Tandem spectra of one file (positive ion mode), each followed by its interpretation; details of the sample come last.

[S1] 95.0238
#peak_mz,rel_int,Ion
53.9978,100,C2NO+ (C2H3N lost)
54.0341,12,
55.0545,7,
67.0291,3,
67.0543,26,
68.0495,6,
93.0698,5,
The ion is C4H3N2O+. Another ion of the same compound would help confirm this. (p = 0.94). Elutes at 0.1 min.

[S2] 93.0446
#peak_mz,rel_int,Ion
52.0185,35,C3H2N+ (C2H3N lost)
53.0219,14,
53.0389,12,C4H5+ (CN2 lost)
57.0337,7,
66.0339,64,C4H4N+ (HCN lost)
67.0291,7,C3H3N2+ (C2H2 lost)
77.0385,3,
81.0336,2,
91.0541,31,
93.0446,100,C5H5N2+ precursor
The ion is C5H5N2+. (p = 0.91). Elutes at 0.1 min.

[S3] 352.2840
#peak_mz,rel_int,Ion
55.0545,7,C4H7+
58.0290,5,C2H4NO+
67.0543,23,C5H7+
69.0699,11,C5H9+
70.0651,35,C4H8N+
79.0541,12,C6H7+
81.0698,18,C6H9+
82.0650,10,C5H8N+
84.0443,5,C4H6NO+
93.0698,12,C7H9+
94.0649,6,C6H8N+
95.0854,12,C7H11+
96.0807,10,C6H10N+
105.0698,5,C8H9+
107.0854,7,C8H11+
109.1010,10,C8H13+
114.1276,4,C7H16N+
121.1011,5,C9H13+
126.1276,29,C8H16N+
154.1225,9,C9H16NO+
166.1588,19,C11H20N+
180.1382,6,C11H18NO+
212.1642,29,C12H22NO2+
220.1696,7,C14H22NO+
240.1588,5,C13H22NO3+
252.1954,35,C15H26NO2+
334.2741,4,C21H36NO2+ (H2O lost)
352.2840,100,C21H38NO3+ precursor
The ion is C21H38NO3+. (p = 1.00). Elutes at 0.4 min.

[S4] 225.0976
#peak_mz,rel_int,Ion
55.0545,11,C4H7+
57.0701,11,C4H9+
67.0543,14,C5H7+
68.0495,7,C4H6N+
69.0698,12,C5H9+
71.0490,7,C4H7O+
71.0855,8,C5H11+
79.0541,6,C6H7+
81.0334,5,C5H5O+
81.0698,22,C6H9+
83.0854,9,C6H11+
84.0441,6,C4H6NO+
93.0697,6,C7H9+
95.0602,26,C5H7N2+
95.0854,25,C7H11+
96.0554,5,C4H6N3+
97.1010,6,C7H13+
105.0699,7,
109.1010,10,
113.0819,32,C4H9N4+
137.0820,100,C6H9N4+ (C3H4O3 lost)
141.0770,8,C5H9N4O+ (C4H4O2 lost)
155.0924,11,C6H11N4O+ (C3H2O2 lost)
161.0822,10,C8H9N4+ (CH2O2 + H2O lost)
165.0768,40,C7H9N4O+ (C2H4O2 lost)
179.0926,80,C8H11N4O+ (CH2O2 lost)
183.0875,25,C7H11N4O2+ (C2H2O lost)
197.1041,8,
Ion C9H13N4O3+, likely [M+H]+ of C9H12N4O3; structure open. (p = 0.81). Elutes at 0.2 min.

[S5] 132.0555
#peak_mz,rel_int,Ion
64.0183,20,C4H2N+ (C3H4N2 lost)
72.0808,2,
78.0336,7,C5H4N+ (C2H2N2 lost)
79.0290,6,C4H3N2+ (C3H3N lost)
80.0494,45,
82.0287,12,
86.0963,14,
87.0440,3,
91.0290,100,C5H3N2+ (C2H3N lost)
105.0446,68,C6H5N2+ (HCN lost)
132.0554,62,C7H6N3+ precursor
The ion is C7H6N3+. (p = 1.00). Elutes at 0.1 min.

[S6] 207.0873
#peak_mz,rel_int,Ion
67.0543,2,
68.0495,12,C4H6N+
69.0447,8,C3H5N2+
81.0698,3,
93.0446,3,
95.0603,34,C5H7N2+
95.0853,2,
96.0555,4,C4H6N3+
110.0712,5,C5H8N3+ (C4H3NO2 lost)
120.0555,8,C6H6N3+ (C3H5NO2 lost)
124.0504,5,C5H6N3O+ (C4H5NO lost)
137.0821,100,C6H9N4+ (C3H2O2 lost)
161.0820,29,C8H9N4+ (CH2O2 lost)
165.0770,9,C7H9N4O+ (C2H2O lost)
179.0926,60,C8H11N4O+ (CO lost)
207.0876,7,C9H11N4O2+ precursor
The ion is C9H11N4O2+. (p = 0.99). Elutes at 0.2 min.

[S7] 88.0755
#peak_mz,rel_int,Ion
55.0545,1,
56.0497,24,C3H6N+ (CH4O lost)
58.0654,4,C3H8N+ (CH2O lost)
60.0446,1,C2H6NO+ (C2H4 lost)
60.0810,2,C3H10N+ (CO lost)
70.0651,24,C4H8N+ (H2O lost)
71.0128,1,
71.0492,1,C4H7O+ (NH3 lost)
71.0684,1,
71.0856,1,
88.0756,100,C4H10NO+ precursor
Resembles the [M+H-H2O]+ spectrum of 5-aminopentanoate (NCCCCC(=O)O, m/z 100.0757); the precursor differs by -C. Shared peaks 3, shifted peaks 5. Ion formula C4H10NO+. The formula is firmer than the structure. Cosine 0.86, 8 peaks. Elutes at 0.3 min.

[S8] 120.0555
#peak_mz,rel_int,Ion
52.0185,8,C3H2N+ (C3H4N2 lost)
66.0339,4,C4H4N+ (C2H2N2 lost)
68.0494,5,
79.0290,50,C4H3N2+ (C2H3N lost)
92.0575,2,
93.0447,31,C5H5N2+ (HCN lost)
120.0555,100,C6H6N3+ precursor
The ion is C6H6N3+. (p = 1.00). Elutes at 0.2 min.

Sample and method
Instrument: Q Exactive
Sample: method: reverse phase C8, positive ESI, Q Exactive Plus, ddMS2; run type: blank
Project: Mice GIMap Large-Intestine Positive
Repository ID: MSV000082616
